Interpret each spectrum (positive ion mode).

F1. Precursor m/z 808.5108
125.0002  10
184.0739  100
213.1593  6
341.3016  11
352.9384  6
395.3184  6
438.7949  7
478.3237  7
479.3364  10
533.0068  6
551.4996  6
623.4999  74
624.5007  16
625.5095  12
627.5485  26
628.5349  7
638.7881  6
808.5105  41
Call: Lipid: PS 38:6 (C44H74NO10P, [M+H]+). Sum composition; the individual chains are not resolved. Retention 7.9 min.
Assigned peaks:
  808.5105 = precursor
  551.4996 = C35H67O4+
  479.3364 = C28H47O6+
  341.3016 = C21H41O3+

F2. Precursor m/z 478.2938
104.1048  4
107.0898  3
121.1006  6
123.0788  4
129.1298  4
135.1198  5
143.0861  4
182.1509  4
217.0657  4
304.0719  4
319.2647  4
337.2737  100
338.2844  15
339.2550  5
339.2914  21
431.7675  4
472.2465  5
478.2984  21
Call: Fragments are those of a lysophosphatidylethanolamine. Mass fits LPE 18:2, C23H44NO7P, as [M+H]+. Retention 8.0 min.
Assigned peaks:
  337.2737 = C21H37O3+
  121.1006 = C9H13+

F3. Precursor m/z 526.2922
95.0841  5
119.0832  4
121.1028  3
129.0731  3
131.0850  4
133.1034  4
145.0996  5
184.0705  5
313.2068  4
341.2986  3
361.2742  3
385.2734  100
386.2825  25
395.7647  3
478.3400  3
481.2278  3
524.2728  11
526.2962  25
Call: Ion formula C27H45NO7P+; adduct and structure open. (p = 0.99). Retention 8.1 min.
Assigned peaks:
  526.2962 = precursor
  386.2825 = C21H41NO3P+
  385.2734 = C25H37O3+
  145.0996 = C11H13+
  95.0841 = C7H11+

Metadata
Source: Mus musculus
Mass spectrometer: maXis
Health: autism spectrum disorder model
Title: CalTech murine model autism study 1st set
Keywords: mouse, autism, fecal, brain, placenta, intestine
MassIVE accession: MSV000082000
